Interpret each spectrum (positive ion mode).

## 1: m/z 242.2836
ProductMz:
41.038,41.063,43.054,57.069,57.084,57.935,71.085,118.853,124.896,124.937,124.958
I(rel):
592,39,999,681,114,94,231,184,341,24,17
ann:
C3H5+,-,C3H7+ (C13H29N lost),C4H9+ (C12H27N lost),-,-,C5H11+ (C11H25N lost),-,-,-,-
Result: Composition C16H36N+; not identified further. Class: Organonitrogen compounds. Observed at 312 s.

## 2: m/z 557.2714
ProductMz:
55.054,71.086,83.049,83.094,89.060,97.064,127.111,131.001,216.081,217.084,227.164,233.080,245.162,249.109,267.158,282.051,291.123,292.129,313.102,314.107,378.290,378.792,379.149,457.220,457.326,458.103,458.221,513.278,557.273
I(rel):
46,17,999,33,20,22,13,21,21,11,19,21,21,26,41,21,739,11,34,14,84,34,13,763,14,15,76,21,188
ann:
C4H7+,-,C5H7O+,-,-,-,-,-,-,-,-,-,-,-,C15H23O4+,-,C16H19O5+,-,-,-,-,-,-,-,-,-,-,-,C29H42NaO9+ (precursor)
Result: Ion C29H42NaO9+, likely [M+Na]+ of C29H42O9; structure open. Observed at 312 s.

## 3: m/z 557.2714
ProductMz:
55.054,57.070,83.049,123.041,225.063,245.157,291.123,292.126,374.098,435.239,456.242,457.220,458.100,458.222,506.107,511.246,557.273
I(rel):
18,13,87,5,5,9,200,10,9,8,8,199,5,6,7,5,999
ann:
C4H7+,C4H9+,C5H7O+,-,-,-,C16H19O5+,-,-,C24H35O7+ (C5H7NaO2 lost),-,-,-,-,-,-,C29H42NaO9+ (precursor)
Result: Ion C29H42NaO9+, likely [M+Na]+ of C29H42O9; structure open. Observed at 314 s.

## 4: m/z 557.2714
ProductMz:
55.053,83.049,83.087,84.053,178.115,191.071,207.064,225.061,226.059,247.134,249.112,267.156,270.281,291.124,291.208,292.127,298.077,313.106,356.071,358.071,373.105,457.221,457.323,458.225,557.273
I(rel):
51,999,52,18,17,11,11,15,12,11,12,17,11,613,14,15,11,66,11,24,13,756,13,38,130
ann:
C4H7+,C5H7O+,-,-,-,-,-,-,-,-,-,-,-,C16H19O5+,-,-,-,C18H17O5+,-,-,-,-,-,-,C29H42NaO9+ (precursor)
Result: Ion C29H42NaO9+, likely [M+Na]+ of C29H42O9; structure open. Observed at 314 s.

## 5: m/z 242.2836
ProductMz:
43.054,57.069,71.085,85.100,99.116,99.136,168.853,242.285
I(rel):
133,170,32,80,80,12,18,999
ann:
C3H7+ (C13H29N lost),C4H9+ (C12H27N lost),C5H11+ (C11H25N lost),C6H13+ (C10H23N lost),C7H15+ (C9H21N lost),-,-,C16H36N+ (precursor)
Result: Composition C16H36N+; not identified further. Class: Organonitrogen compounds. Observed at 314 s.

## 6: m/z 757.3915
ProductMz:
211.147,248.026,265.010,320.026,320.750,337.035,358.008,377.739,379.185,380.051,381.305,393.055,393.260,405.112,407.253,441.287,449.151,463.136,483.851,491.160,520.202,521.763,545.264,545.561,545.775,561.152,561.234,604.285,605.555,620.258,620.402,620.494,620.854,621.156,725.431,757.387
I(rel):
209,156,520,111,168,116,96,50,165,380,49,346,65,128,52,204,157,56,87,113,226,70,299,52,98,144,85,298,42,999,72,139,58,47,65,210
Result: Unknown. Observed at 325 s.

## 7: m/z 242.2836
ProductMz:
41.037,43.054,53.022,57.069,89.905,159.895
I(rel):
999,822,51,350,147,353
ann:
C3H5+,C3H7+ (C13H29N lost),-,C4H9+ (C12H27N lost),-,-
Result: Composition C16H36N+; not identified further. Class: Organonitrogen compounds. Observed at 327 s.

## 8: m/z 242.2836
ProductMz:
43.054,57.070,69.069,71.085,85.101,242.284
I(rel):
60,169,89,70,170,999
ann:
C3H7+ (C13H29N lost),C4H9+ (C12H27N lost),C5H9+ (C11H27N lost),C5H11+ (C11H25N lost),C6H13+ (C10H23N lost),C16H36N+ (precursor)
Result: Composition C16H36N+; not identified further. Observed at 327 s.

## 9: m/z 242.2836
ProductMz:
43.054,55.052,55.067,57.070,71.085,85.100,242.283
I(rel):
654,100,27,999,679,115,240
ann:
C3H7+ (C13H29N lost),-,-,C4H9+ (C12H27N lost),C5H11+ (C11H25N lost),C6H13+ (C10H23N lost),C16H36N+ (precursor)
Result: Composition C16H36N+; not identified further. Class: Organonitrogen compounds. Observed at 327 s.

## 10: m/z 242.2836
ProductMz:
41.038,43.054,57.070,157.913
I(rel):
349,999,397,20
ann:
C3H5+,C3H7+ (C13H29N lost),C4H9+ (C12H27N lost),-
Result: Composition C16H36N+; not identified further. Class: Organonitrogen compounds. Observed at 328 s.

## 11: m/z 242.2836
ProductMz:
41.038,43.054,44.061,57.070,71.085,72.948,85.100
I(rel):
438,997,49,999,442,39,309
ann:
C3H5+,C3H7+ (C13H29N lost),-,C4H9+ (C12H27N lost),C5H11+ (C11H25N lost),-,-
Result: Composition C16H36N+; not identified further. Class: Organonitrogen compounds. Observed at 330 s.

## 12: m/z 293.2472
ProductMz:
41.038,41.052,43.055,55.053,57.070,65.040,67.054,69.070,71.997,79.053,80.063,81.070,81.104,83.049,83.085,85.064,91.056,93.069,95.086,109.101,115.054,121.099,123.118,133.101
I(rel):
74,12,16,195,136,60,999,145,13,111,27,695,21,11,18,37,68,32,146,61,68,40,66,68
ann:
C3H5+,-,-,C4H7+,C4H9+,-,C5H7+,C5H9+,-,C6H7+,-,C6H9+,-,-,-,-,-,-,C7H11+ (C12H22O2 lost),C8H13+ (C11H20O2 lost),C9H7+ (C10H26O2 lost),-,C9H15+ (C10H18O2 lost),C10H13+ (C9H20O2 lost)
Result: Composition C19H33O2+; not identified further. Class: Fatty Acyls. Observed at 331 s.

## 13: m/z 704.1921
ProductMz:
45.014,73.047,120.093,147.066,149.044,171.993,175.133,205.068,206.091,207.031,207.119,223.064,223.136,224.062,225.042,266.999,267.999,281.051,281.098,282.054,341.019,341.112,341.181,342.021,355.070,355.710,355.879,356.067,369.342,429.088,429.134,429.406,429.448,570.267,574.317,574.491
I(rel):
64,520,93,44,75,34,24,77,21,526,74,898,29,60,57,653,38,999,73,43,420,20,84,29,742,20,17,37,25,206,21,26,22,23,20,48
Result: Unassigned. Observed at 332 s.

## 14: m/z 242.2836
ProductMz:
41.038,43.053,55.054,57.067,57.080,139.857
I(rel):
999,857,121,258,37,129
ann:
C3H5+,C3H7+ (C13H29N lost),C4H7+ (C12H29N lost),-,-,-
Result: Composition C16H36N+; not identified further. Class: Organonitrogen compounds. Observed at 332 s.

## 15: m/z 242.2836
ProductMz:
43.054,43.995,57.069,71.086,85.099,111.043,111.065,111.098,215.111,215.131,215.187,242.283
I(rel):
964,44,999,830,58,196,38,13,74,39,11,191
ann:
C3H7+ (C13H29N lost),-,C4H9+ (C12H27N lost),C5H11+ (C11H25N lost),-,-,-,-,-,-,-,C16H36N+ (precursor)
Result: Composition C16H36N+; not identified further. Class: Organonitrogen compounds. Observed at 339 s.

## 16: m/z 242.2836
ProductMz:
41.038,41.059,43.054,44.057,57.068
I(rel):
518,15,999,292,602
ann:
C3H5+,-,C3H7+ (C13H29N lost),-,-
Result: Composition C16H36N+; not identified further. Class: Organonitrogen compounds. Observed at 339 s.

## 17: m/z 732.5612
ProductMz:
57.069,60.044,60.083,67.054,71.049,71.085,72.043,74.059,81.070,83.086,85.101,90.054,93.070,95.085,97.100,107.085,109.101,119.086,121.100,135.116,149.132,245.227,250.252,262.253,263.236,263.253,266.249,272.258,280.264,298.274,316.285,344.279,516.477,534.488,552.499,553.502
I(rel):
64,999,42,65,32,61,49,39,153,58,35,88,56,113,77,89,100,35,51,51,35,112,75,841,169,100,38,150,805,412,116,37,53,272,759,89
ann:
C4H9+,C2H6NO+,-,C5H7+,-,C5H11+,C3H6NO+,-,C6H9+,C6H11+,-,C3H8NO2+,C7H9+,C7H11+,C7H13+,C8H11+,C8H13+,-,C9H13+,C10H15+,-,C18H29+,C17H32N+,C18H32N+,C18H31O+,-,-,C16H34NO2+,C18H34NO+,C18H36NO2+,C18H38NO3+,-,-,C34H64NO3+ (C6H14O7 lost),C34H66NO4+ (C6H12O6 lost),-
Result: Ion C40H78NO10+, likely [M+H]+ of C40H77NO10; structure open. Class: Sphingolipids. Observed at 340 s.

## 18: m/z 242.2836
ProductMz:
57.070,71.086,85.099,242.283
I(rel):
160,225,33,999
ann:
C4H9+ (C12H27N lost),C5H11+ (C11H25N lost),-,C16H36N+ (precursor)
Result: Composition C16H36N+; not identified further. Class: Organonitrogen compounds. Observed at 341 s.

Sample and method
Sample origin: Thapsia garganica
Preparation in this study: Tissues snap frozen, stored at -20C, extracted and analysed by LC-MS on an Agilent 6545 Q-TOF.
Study: Thapsia Chemical Defense
Accession: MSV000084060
